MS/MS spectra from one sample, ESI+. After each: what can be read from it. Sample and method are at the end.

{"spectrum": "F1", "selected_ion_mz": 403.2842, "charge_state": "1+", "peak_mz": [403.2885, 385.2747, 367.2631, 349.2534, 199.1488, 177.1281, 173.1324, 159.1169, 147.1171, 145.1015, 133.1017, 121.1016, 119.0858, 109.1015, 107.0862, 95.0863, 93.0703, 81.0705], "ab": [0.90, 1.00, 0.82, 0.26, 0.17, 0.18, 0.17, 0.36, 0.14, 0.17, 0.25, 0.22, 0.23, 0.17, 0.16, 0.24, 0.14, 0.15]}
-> Level 3: related to the [M+H]+ ion of 9-acetyl-17-hydroxy-10,14-dimethyl-20-oxahexacyclo[11.9.0.0<2,10>.0<4,9>.0<14, 19>.0<19,21>]docosane, CC(=O)C12CCCCC1CC1C3CC4OC45CC(O)CCC5(C)C3CCC12C, with +O (+15.9949 Da). Formula C25H38O4, [M+H]+. The link is tentative. Retention 274 s.
Peaks:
  403.2885: C25H39O4+ (precursor)
  385.2747: C25H37O3+ (loss of H2O)
  367.2631: C25H35O2+ (loss of 2 H2O)
  349.2534: C25H33O+ (loss of 3 H2O)
  199.1488: C15H19+
  177.1281: C12H17O+
  173.1324: C13H17+
  159.1169: C12H15+
  147.1171: C11H15+
  145.1015: C11H13+
  133.1017: C10H13+
  121.1016: C9H13+
  119.0858: C9H11+
  109.1015: C8H13+
  107.0862: C8H11+
  95.0863: C7H11+
  93.0703: C7H9+
  81.0705: C6H9+

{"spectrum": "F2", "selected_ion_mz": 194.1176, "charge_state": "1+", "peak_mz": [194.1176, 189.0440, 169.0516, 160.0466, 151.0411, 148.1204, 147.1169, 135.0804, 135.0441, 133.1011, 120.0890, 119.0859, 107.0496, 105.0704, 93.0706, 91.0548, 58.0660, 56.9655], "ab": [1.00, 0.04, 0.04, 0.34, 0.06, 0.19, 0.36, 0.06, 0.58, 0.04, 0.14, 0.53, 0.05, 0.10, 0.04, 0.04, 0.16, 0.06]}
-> The ion is C11H16NO2+. (p = 0.99). Retention 274 s.
Peaks:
  194.1176: C11H16NO2+ (precursor)
  135.0804: C9H11O+ (loss of C2H5NO)
  135.0441: C8H7O2+ (loss of C3H9N)
  133.1011: C10H13+ (loss of CH3NO2)
  119.0859: C9H11+ (loss of C2H5NO2)
  107.0496: C7H7O+ (loss of C4H9NO)
  105.0704: C8H9+ (loss of C3H7NO2)
  93.0706: C7H9+
  91.0548: C7H7+
  58.0660: C3H8N+

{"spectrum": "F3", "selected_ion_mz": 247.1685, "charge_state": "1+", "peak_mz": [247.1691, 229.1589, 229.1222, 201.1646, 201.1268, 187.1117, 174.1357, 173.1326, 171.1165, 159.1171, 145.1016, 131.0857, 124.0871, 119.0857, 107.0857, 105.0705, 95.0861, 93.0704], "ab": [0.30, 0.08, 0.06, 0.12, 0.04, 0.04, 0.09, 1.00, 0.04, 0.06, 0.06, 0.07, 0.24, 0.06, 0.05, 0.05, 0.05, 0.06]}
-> The ion is C16H23O2+. (p = 1.00). Retention 275 s.
Peaks:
  247.1691: C16H23O2+ (precursor)
  229.1589: C16H21O+ (loss of H2O)
  201.1646: C15H21+ (loss of CH2O2)
  173.1326: C13H17+ (loss of C3H6O2)
  159.1171: C12H15+ (loss of C4H8O2)
  145.1016: C11H13+
  131.0857: C10H11+
  119.0857: C9H11+
  107.0857: C8H11+
  105.0705: C8H9+
  95.0861: C7H11+
  93.0704: C7H9+

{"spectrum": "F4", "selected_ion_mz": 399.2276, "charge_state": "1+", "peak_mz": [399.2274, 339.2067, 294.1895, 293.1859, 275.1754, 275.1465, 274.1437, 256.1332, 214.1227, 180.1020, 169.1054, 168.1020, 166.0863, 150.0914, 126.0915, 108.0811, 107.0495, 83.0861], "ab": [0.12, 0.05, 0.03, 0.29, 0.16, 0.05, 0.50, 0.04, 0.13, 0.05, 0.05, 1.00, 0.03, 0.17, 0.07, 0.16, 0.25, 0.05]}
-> C23H31N2O4+; most likely C23H30N2O4 as [M+H]+. No structure assigned. (p = 0.84). Retention 275 s.
Peaks:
  399.2274: C23H31N2O4+ (precursor)
  339.2067: C21H27N2O2+ (loss of C2H4O2)
  293.1859: C16H25N2O3+
  275.1754: C16H23N2O2+
  274.1437: C16H20NO3+
  214.1227: C14H16NO+
  180.1020: C10H14NO2+
  168.1020: C9H14NO2+
  150.0914: C9H12NO+
  126.0915: C7H12NO+
  108.0811: C7H10N+
  107.0495: C7H7O+
  83.0861: C6H11+

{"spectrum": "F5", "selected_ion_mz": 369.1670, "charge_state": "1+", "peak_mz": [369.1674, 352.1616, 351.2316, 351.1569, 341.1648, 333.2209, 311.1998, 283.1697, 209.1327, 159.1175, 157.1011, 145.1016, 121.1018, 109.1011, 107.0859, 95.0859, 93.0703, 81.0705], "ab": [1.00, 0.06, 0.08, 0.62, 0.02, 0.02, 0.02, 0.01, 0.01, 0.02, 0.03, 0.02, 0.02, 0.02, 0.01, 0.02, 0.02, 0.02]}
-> C20H26NaO5+; most likely C20H26O5 as [M+Na]+. No structure assigned. (p = 0.93). Retention 275 s.
Peaks:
  369.1674: C20H26NaO5+ (precursor)
  351.1569: C20H24NaO4+ (loss of H2O)
  157.1011: C12H13+

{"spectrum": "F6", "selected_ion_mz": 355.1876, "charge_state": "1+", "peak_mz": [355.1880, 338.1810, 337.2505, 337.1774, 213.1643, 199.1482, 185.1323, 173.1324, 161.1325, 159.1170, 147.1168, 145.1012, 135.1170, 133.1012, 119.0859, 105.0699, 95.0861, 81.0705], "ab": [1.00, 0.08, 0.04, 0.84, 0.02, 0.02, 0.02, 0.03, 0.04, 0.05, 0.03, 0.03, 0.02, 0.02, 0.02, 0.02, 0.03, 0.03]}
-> C20H28NaO4+; most likely C20H28O4 as [M+Na]+. No structure assigned. (p = 0.97). Retention 276 s.
Peaks:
  355.1880: C20H28NaO4+ (precursor)
  337.1774: C20H26NaO3+ (loss of H2O)
  161.1325: C12H17+
  159.1170: C12H15+

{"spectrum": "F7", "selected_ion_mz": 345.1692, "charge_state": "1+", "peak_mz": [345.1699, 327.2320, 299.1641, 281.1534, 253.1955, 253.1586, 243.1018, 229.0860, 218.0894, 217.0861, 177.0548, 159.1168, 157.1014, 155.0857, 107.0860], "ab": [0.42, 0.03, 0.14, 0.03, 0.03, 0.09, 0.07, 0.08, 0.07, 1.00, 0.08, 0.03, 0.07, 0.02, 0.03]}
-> The ion is C20H25O5+. (p = 1.00). Retention 276 s.
Peaks:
  345.1699: C20H25O5+ (precursor)
  299.1641: C19H23O3+ (loss of CH2O2)
  253.1586: C18H21O+ (loss of C2H4O4)
  243.1018: C15H15O3+
  229.0860: C14H13O3+
  217.0861: C13H13O3+
  177.0548: C10H9O3+
  157.1014: C12H13+

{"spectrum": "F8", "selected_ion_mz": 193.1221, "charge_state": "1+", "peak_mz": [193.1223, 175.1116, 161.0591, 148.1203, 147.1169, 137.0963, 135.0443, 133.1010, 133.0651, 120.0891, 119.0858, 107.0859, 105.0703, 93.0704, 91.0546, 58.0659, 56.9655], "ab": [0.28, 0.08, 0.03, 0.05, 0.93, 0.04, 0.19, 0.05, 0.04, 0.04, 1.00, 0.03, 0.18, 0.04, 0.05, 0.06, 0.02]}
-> C12H17O2+; most likely C12H16O2 as [M+H]+. No structure assigned. (p = 0.90). Retention 277 s.
Peaks:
  193.1223: C12H17O2+ (precursor)
  175.1116: C12H15O+ (loss of H2O)
  147.1169: C11H15+ (loss of CH2O2)
  137.0963: C9H13O+ (loss of C3H4O)
  135.0443: C8H7O2+ (loss of C4H10)
  133.1010: C10H13+ (loss of C2H4O2)
  119.0858: C9H11+ (loss of C3H6O2)
  105.0703: C8H9+ (loss of C4H8O2)
  91.0546: C7H7+

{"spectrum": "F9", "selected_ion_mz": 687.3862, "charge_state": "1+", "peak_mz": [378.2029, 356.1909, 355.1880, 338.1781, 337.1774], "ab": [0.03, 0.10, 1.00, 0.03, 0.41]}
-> The ion is C40H56NaO8+. (p = 0.96). Retention 277 s.
Peaks:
  355.1880: C20H28NaO4+
  337.1774: C20H26NaO3+

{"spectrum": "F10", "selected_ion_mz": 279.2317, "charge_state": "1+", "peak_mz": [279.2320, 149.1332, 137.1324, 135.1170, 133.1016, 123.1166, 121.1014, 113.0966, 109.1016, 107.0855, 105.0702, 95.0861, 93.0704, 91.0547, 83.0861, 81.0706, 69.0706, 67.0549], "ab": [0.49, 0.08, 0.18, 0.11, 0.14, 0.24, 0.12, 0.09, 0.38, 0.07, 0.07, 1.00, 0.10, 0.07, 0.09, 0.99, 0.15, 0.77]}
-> The ion is C18H31O2+. (p = 1.00). Retention 279 s.
Peaks:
  279.2320: C18H31O2+ (precursor)
  149.1332: C11H17+
  137.1324: C10H17+
  135.1170: C10H15+
  133.1016: C10H13+
  123.1166: C9H15+
  121.1014: C9H13+
  113.0966: C7H13O+
  109.1016: C8H13+
  107.0855: C8H11+
  105.0702: C8H9+
  95.0861: C7H11+
  93.0704: C7H9+
  91.0547: C7H7+
  83.0861: C6H11+
  81.0706: C6H9+
  69.0706: C5H9+
  67.0549: C5H7+

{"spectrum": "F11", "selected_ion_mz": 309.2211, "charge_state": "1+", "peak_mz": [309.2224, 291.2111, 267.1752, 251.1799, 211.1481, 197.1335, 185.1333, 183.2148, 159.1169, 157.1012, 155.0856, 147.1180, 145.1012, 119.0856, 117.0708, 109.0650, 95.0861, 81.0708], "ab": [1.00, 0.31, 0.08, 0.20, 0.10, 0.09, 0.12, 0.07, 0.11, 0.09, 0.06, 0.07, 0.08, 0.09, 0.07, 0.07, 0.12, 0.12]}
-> The ion is C22H29O+. (p = 0.96). Retention 280 s.
Possible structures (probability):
  C=C1C(=CC=C2CCCC3(C)C2CCC3C(C)C=O)CC(O)CC1O as [M+H-2H2O]+ (0.09)
  CC(C=O)C1CCC2C3=CC=C4CC(O)CC(O)C4(C)C3CCC21C as [M+H-2H2O]+ (0.05)
  CC12CCC(=O)CC1C1CC1C1C2CCC23C1CCC21OCCC13 as [M+H-H2O]+ (0.04)
  CC1CC2=CC(=O)CCC2C2CCC3(C)C(CCC34C=CCO4)C12 as [M+H-H2O]+ (0.03)
  none of these (0.79)
Peaks:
  309.2224: C22H29O+ (precursor)
  291.2111: C22H27+ (loss of H2O)
  267.1752: C19H23O+ (loss of C3H6)
  251.1799: C19H23+ (loss of C3H6O)
  211.1481: C16H19+ (loss of C6H10O)
  197.1335: C15H17+
  185.1333: C14H17+
  159.1169: C12H15+
  157.1012: C12H13+
  155.0856: C12H11+
  147.1180: C11H15+
  145.1012: C11H13+
  119.0856: C9H11+
  117.0708: C9H9+
  109.0650: C7H9O+
  95.0861: C7H11+
  81.0708: C6H9+

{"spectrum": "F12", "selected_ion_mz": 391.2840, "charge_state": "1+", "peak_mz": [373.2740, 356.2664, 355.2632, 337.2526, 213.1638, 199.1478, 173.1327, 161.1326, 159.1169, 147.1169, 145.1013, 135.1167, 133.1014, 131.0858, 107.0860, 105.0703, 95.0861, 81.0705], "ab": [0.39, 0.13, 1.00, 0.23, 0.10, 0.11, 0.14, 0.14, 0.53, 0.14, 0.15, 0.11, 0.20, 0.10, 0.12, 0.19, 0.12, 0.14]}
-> C24H39O4+; most likely C24H38O4 as [M+H]+. No structure assigned. Class: Steroids and steroid derivatives. (p = 0.81). Retention 280 s.
Possible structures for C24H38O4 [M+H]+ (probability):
  CC(CCC(=O)O)C1CCC2C3CC(=O)C4CC(O)CCC4(C)C3CCC12C (0.09)
  3beta,7beta-Dihydroxychol-5-en-24-oic Acid, CC(CCC(=O)O)C1CCC2C3C(O)C=C4CC(O)CCC4(C)C3CCC12C (0.05)
  none of these (0.86)
Peaks:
  373.2740: C24H37O3+ (loss of H2O)
  355.2632: C24H35O2+ (loss of 2 H2O)
  337.2526: C24H33O+ (loss of 3 H2O)
  213.1638: C16H21+
  199.1478: C15H19+
  173.1327: C13H17+
  161.1326: C12H17+
  159.1169: C12H15+
  147.1169: C11H15+
  145.1013: C11H13+
  135.1167: C10H15+
  133.1014: C10H13+
  131.0858: C10H11+
  107.0860: C8H11+
  105.0703: C8H9+
  95.0861: C7H11+
  81.0705: C6H9+

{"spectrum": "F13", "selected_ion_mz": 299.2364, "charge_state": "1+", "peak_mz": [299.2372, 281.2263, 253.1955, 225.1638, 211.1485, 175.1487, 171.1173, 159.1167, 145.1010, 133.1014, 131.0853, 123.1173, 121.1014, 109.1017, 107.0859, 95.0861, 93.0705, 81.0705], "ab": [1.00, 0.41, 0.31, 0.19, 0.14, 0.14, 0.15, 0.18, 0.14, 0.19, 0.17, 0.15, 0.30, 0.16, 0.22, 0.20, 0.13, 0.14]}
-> The ion is C21H31O+. (p = 1.00). Retention 281 s.
Peaks:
  299.2372: C21H31O+ (precursor)
  281.2263: C21H29+ (loss of H2O)
  253.1955: C19H25+ (loss of C2H6O)
  225.1638: C17H21+ (loss of C4H10O)
  211.1485: C16H19+ (loss of C5H12O)
  175.1487: C13H19+
  171.1173: C13H15+
  159.1167: C12H15+
  145.1010: C11H13+
  133.1014: C10H13+
  131.0853: C10H11+
  123.1173: C9H15+
  121.1014: C9H13+
  109.1017: C8H13+
  107.0859: C8H11+
  95.0861: C7H11+
  93.0705: C7H9+
  81.0705: C6H9+

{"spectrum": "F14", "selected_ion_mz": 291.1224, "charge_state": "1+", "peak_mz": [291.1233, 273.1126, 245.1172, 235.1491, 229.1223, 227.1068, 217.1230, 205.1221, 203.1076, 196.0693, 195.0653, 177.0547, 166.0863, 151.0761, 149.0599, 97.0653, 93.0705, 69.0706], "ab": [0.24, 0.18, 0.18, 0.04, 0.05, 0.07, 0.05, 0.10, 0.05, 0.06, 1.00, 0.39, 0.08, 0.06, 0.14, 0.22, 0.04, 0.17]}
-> C16H19O5+; most likely C16H18O5 as [M+H]+. No structure assigned. (p = 0.80). Retention 282 s.
Peaks:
  291.1233: C16H19O5+ (precursor)
  273.1126: C16H17O4+ (loss of H2O)
  245.1172: C15H17O3+ (loss of CH2O2)
  229.1223: C15H17O2+ (loss of CH2O3)
  227.1068: C15H15O2+ (loss of CH2O2 + H2O)
  217.1230: C14H17O2+ (loss of C2H2O3)
  205.1221: C13H17O2+ (loss of C3H2O3)
  203.1076: C13H15O2+ (loss of C3H4O3)
  195.0653: C10H11O4+ (loss of C6H8O)
  177.0547: C10H9O3+
  151.0761: C9H11O2+
  149.0599: C9H9O2+
  97.0653: C6H9O+
  93.0705: C7H9+
  69.0706: C5H9+

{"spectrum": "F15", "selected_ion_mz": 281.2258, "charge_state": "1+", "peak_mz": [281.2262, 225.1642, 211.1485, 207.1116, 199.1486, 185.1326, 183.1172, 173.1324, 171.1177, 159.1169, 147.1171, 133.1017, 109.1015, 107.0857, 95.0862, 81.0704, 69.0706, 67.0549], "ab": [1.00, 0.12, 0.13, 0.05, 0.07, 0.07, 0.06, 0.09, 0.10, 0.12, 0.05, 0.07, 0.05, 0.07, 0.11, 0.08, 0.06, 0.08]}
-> The ion is C21H29+. (p = 0.99). Retention 282 s.
Peaks:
  281.2262: C21H29+ (precursor)
  225.1642: C17H21+ (loss of C4H8)
  211.1485: C16H19+ (loss of C5H10)
  199.1486: C15H19+ (loss of C6H10)
  185.1326: C14H17+ (loss of C7H12)
  183.1172: C14H15+ (loss of C7H14)
  173.1324: C13H17+
  171.1177: C13H15+
  159.1169: C12H15+
  147.1171: C11H15+
  133.1017: C10H13+
  109.1015: C8H13+
  107.0857: C8H11+
  95.0862: C7H11+
  81.0704: C6H9+
  69.0706: C5H9+
  67.0549: C5H7+

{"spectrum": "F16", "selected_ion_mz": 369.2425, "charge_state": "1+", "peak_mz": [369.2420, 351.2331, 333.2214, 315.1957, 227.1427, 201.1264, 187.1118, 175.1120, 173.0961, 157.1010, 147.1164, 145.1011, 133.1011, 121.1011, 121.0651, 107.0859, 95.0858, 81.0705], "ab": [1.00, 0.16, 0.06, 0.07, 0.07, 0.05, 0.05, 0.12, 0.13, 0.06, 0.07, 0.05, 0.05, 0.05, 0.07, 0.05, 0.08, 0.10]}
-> The ion is C24H33O3+. Class: Steroids and steroid derivatives. (p = 1.00). Retention 288 s.
Peaks:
  369.2420: C24H33O3+ (precursor)
  351.2331: C24H31O2+ (loss of H2O)
  333.2214: C24H29O+ (loss of 2 H2O)
  315.1957: C20H27O3+ (loss of C4H6)
  227.1427: C16H19O+
  187.1118: C13H15O+
  175.1120: C12H15O+
  173.0961: C12H13O+
  157.1010: C12H13+
  147.1164: C11H15+
  145.1011: C11H13+
  133.1011: C10H13+
  121.1011: C9H13+
  121.0651: C8H9O+
  107.0859: C8H11+
  95.0858: C7H11+
  81.0705: C6H9+

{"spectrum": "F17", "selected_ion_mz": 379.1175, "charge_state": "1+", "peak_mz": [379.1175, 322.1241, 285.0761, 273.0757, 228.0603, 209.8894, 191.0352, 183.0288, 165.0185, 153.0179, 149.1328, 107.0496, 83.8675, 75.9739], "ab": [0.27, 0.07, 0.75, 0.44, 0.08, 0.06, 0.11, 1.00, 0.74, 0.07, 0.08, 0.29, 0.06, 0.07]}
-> The ion is C22H19O6+. (p = 1.00). Retention 290 s.
Peaks:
  379.1175: C22H19O6+ (precursor)
  285.0761: C16H13O5+ (loss of C6H6O)
  273.0757: C15H13O5+
  191.0352: C10H7O4+
  183.0288: C8H7O5+
  165.0185: C8H5O4+
  153.0179: C7H5O4+
  107.0496: C7H7O+

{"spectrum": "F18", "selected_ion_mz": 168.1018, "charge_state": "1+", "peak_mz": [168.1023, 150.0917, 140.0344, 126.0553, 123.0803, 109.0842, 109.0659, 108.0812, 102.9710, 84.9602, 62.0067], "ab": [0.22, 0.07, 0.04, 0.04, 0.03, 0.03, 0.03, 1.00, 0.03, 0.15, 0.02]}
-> C9H14NO2+; most likely C9H13NO2 as [M+H]+. No structure assigned. (p = 0.98). Retention 292 s.
Peaks:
  168.1023: C9H14NO2+ (precursor)
  150.0917: C9H12NO+ (loss of H2O)
  108.0812: C7H10N+ (loss of C2H4O2)

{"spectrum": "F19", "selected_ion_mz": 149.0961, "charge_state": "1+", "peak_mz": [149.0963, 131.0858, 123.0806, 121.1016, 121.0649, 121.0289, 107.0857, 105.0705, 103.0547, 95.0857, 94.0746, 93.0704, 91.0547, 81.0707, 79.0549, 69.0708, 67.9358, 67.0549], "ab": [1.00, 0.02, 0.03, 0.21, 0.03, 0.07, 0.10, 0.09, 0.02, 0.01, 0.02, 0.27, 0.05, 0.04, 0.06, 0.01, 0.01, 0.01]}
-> The ion is C10H13O+. (p = 1.00). Retention 295 s.
Peaks:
  149.0963: C10H13O+ (precursor)
  131.0858: C10H11+ (loss of H2O)
  123.0806: C8H11O+ (loss of C2H2)
  121.1016: C9H13+ (loss of CO)
  121.0649: C8H9O+ (loss of C2H4)
  107.0857: C8H11+ (loss of C2H2O)
  105.0705: C8H9+ (loss of C2H4O)
  103.0547: C8H7+ (loss of C2H6O)
  95.0857: C7H11+ (loss of C3H2O)
  93.0704: C7H9+ (loss of C3H4O)
  91.0547: C7H7+ (loss of C3H6O)
  81.0707: C6H9+ (loss of C4H4O)
  79.0549: C6H7+ (loss of C4H6O)
  69.0708: C5H9+ (loss of C5H4O)
  67.0549: C5H7+ (loss of C5H6O)

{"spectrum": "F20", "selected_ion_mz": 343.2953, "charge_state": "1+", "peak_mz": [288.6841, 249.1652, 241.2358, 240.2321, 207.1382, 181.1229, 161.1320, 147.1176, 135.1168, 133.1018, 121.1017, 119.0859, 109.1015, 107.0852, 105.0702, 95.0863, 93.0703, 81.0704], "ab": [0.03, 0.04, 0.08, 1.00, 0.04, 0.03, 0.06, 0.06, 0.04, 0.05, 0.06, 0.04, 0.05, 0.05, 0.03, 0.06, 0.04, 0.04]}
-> The ion is C19H39N2O3+. (p = 1.00). Retention 295 s.
Peaks:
  240.2321: C15H30NO+
  161.1320: C12H17+
  147.1176: C11H15+
  133.1018: C10H13+
  121.1017: C9H13+
  109.1015: C8H13+
  107.0852: C8H11+
  95.0863: C7H11+

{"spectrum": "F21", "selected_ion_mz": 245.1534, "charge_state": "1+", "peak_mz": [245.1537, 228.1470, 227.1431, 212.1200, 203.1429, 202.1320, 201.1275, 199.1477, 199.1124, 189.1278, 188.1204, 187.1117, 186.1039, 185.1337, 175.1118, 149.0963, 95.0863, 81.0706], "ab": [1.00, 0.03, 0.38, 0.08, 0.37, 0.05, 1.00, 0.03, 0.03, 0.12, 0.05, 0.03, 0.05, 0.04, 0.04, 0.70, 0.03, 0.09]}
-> The ion is C16H21O2+. (p = 1.00). Retention 296 s.
Peaks:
  245.1537: C16H21O2+ (precursor)
  227.1431: C16H19O+ (loss of H2O)
  203.1429: C14H19O+ (loss of C2H2O)
  201.1275: C14H17O+ (loss of C2H4O)
  189.1278: C13H17O+ (loss of C3H4O)
  175.1118: C12H15O+ (loss of C4H6O)
  149.0963: C10H13O+ (loss of C6H8O)
  81.0706: C6H9+

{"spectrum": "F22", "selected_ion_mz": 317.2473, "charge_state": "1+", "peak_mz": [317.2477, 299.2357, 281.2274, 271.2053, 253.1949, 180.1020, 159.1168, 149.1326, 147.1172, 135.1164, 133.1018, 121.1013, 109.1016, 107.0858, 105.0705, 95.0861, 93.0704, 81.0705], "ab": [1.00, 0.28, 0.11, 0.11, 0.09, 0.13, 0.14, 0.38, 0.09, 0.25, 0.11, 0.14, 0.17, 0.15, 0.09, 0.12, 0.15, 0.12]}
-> The ion is C21H33O2+. (p = 1.00). Retention 296 s.
Possible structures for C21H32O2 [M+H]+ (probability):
  CC(=O)C1=CCC2C3CCC4CC(O)CCC4(C)C3CCC12C (0.23)
  CC(=O)C1CC(=O)C2C3CCC4CCCCC4(C)C3CCC12C (0.03)
  none of these (0.74)
Peaks:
  317.2477: C21H33O2+ (precursor)
  281.2274: C21H29+ (loss of 2 H2O)
  253.1949: C19H25+ (loss of C2H8O2)
  159.1168: C12H15+
  149.1326: C11H17+
  147.1172: C11H15+
  135.1164: C10H15+
  133.1018: C10H13+
  121.1013: C9H13+
  109.1016: C8H13+
  107.0858: C8H11+
  105.0705: C8H9+
  95.0861: C7H11+
  93.0704: C7H9+
  81.0705: C6H9+

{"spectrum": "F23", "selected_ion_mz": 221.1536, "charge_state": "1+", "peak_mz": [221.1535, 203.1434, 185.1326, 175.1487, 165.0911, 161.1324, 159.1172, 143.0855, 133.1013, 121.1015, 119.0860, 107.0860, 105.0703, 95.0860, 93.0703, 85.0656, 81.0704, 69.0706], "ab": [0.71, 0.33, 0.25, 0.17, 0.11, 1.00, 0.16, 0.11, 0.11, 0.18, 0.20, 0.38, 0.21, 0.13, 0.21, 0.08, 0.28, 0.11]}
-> The ion is C14H21O2+. (p = 1.00). Retention 299 s.
Peaks:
  221.1535: C14H21O2+ (precursor)
  203.1434: C14H19O+ (loss of H2O)
  185.1326: C14H17+ (loss of 2 H2O)
  175.1487: C13H19+ (loss of CH2O2)
  165.0911: C10H13O2+ (loss of C4H8)
  161.1324: C12H17+ (loss of C2H4O2)
  159.1172: C12H15+ (loss of C2H6O2)
  143.0855: C11H11+ (loss of C3H10O2)
  133.1013: C10H13+ (loss of C4H8O2)
  121.1015: C9H13+
  119.0860: C9H11+
  107.0860: C8H11+
  105.0703: C8H9+
  95.0860: C7H11+
  93.0703: C7H9+
  85.0656: C5H9O+
  81.0704: C6H9+
  69.0706: C5H9+

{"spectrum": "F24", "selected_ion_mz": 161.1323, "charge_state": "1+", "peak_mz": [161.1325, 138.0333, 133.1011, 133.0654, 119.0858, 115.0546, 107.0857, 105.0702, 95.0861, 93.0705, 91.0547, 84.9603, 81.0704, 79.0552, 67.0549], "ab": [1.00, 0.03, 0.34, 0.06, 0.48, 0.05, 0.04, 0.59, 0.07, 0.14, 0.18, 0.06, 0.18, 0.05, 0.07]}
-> The ion is C12H17+. (p = 0.99). Retention 300 s.
Peaks:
  161.1325: C12H17+ (precursor)
  133.1011: C10H13+ (loss of C2H4)
  119.0858: C9H11+ (loss of C3H6)
  107.0857: C8H11+ (loss of C4H6)
  105.0702: C8H9+ (loss of C4H8)
  95.0861: C7H11+ (loss of C5H6)
  93.0705: C7H9+ (loss of C5H8)
  91.0547: C7H7+ (loss of C5H10)
  81.0704: C6H9+ (loss of C6H8)
  79.0552: C6H7+ (loss of C6H10)
  67.0549: C5H7+ (loss of C7H10)

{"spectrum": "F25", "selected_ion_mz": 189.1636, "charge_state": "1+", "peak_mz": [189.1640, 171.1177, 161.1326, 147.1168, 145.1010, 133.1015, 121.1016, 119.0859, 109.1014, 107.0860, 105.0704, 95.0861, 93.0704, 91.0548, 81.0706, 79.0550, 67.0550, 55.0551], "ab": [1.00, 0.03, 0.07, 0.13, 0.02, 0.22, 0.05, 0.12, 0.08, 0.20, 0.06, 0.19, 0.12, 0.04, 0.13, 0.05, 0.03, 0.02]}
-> The ion is C14H21+. (p = 1.00). Retention 305 s.
Peaks:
  189.1640: C14H21+ (precursor)
  161.1326: C12H17+ (loss of C2H4)
  147.1168: C11H15+ (loss of C3H6)
  145.1010: C11H13+ (loss of C3H8)
  133.1015: C10H13+ (loss of C4H8)
  121.1016: C9H13+ (loss of C5H8)
  119.0859: C9H11+ (loss of C5H10)
  109.1014: C8H13+ (loss of C6H8)
  107.0860: C8H11+ (loss of C6H10)
  105.0704: C8H9+ (loss of C6H12)
  95.0861: C7H11+ (loss of C7H10)
  93.0704: C7H9+ (loss of C7H12)
  91.0548: C7H7+ (loss of C7H14)
  81.0706: C6H9+
  79.0550: C6H7+
  67.0550: C5H7+
  55.0551: C4H7+

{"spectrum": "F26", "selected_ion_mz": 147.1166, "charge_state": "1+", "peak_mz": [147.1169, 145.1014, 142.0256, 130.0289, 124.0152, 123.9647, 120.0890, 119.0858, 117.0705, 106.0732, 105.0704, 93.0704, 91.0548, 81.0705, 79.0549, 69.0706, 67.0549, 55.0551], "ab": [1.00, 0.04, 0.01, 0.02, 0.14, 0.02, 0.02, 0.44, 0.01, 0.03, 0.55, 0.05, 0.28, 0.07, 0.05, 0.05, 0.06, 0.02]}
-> The ion is C11H15+. (p = 1.00). Retention 306 s.
Peaks:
  147.1169: C11H15+ (precursor)
  119.0858: C9H11+ (loss of C2H4)
  105.0704: C8H9+ (loss of C3H6)
  93.0704: C7H9+ (loss of C4H6)
  91.0548: C7H7+ (loss of C4H8)
  81.0705: C6H9+ (loss of C5H6)
  79.0549: C6H7+ (loss of C5H8)
  69.0706: C5H9+ (loss of C6H6)
  67.0549: C5H7+ (loss of C6H8)
  55.0551: C4H7+ (loss of C7H8)

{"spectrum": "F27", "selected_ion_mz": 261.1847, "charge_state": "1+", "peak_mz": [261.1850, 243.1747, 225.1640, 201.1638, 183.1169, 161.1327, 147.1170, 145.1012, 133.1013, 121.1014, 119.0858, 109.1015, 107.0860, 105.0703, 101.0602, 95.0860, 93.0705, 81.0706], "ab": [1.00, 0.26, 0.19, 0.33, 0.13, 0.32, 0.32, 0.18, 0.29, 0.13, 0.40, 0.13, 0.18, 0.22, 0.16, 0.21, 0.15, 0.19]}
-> The ion is C17H25O2+. (p = 1.00). Retention 307 s.
Peaks:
  261.1850: C17H25O2+ (precursor)
  243.1747: C17H23O+ (loss of H2O)
  225.1640: C17H21+ (loss of 2 H2O)
  201.1638: C15H21+ (loss of C2H4O2)
  183.1169: C14H15+ (loss of C3H10O2)
  161.1327: C12H17+
  147.1170: C11H15+
  145.1012: C11H13+
  133.1013: C10H13+
  121.1014: C9H13+
  119.0858: C9H11+
  109.1015: C8H13+
  107.0860: C8H11+
  105.0703: C8H9+
  101.0602: C5H9O2+
  95.0860: C7H11+
  93.0705: C7H9+
  81.0706: C6H9+

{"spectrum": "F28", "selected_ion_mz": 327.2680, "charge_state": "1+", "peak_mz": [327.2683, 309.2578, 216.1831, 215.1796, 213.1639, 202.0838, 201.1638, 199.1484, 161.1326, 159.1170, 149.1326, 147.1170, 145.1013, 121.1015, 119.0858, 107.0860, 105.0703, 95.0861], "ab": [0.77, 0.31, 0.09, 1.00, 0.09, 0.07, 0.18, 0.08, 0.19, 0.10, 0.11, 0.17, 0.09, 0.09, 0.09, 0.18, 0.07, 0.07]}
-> The ion is C23H35O+. Class: Steroids and steroid derivatives. (p = 0.96). Retention 307 s.
Peaks:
  327.2683: C23H35O+ (precursor)
  309.2578: C23H33+ (loss of H2O)
  215.1796: C16H23+
  213.1639: C16H21+
  201.1638: C15H21+
  199.1484: C15H19+
  161.1326: C12H17+
  159.1170: C12H15+
  149.1326: C11H17+
  147.1170: C11H15+
  145.1013: C11H13+
  121.1015: C9H13+
  119.0858: C9H11+
  107.0860: C8H11+
  105.0703: C8H9+
  95.0861: C7H11+

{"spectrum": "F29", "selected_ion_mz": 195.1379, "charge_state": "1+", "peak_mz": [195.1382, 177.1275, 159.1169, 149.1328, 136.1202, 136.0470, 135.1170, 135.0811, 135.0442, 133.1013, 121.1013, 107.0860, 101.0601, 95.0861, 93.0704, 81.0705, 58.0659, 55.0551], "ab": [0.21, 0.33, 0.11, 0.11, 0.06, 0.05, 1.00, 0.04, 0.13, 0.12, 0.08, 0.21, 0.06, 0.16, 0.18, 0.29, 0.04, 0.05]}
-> The ion is C12H19O2+. (p = 1.00). Retention 307 s.
Peaks:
  195.1382: C12H19O2+ (precursor)
  177.1275: C12H17O+ (loss of H2O)
  159.1169: C12H15+ (loss of 2 H2O)
  149.1328: C11H17+ (loss of CH2O2)
  135.1170: C10H15+ (loss of C2H4O2)
  133.1013: C10H13+ (loss of C2H6O2)
  121.1013: C9H13+ (loss of C3H6O2)
  107.0860: C8H11+ (loss of C4H8O2)
  101.0601: C5H9O2+ (loss of C7H10)
  95.0861: C7H11+
  93.0704: C7H9+
  81.0705: C6H9+
  55.0551: C4H7+

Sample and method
Species: Rattus norvegicus
Mass spectrometer: Q Exactive
Study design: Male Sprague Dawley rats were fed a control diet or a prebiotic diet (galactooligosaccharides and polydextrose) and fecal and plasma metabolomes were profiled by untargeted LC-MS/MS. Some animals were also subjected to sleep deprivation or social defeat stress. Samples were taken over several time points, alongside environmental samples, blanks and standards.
Run details: extract: methanol-water methanol-water (1:1); treatment: control diet; method: C18 reverse phase, positive mode, Q Exactive; latitude and longitude as deposited: 42.06 N, 87.67 W; material: feces; strain: Sprague Dawley; time: time point 2
Data set: ONR Primary - Stool and Plasma
Keywords: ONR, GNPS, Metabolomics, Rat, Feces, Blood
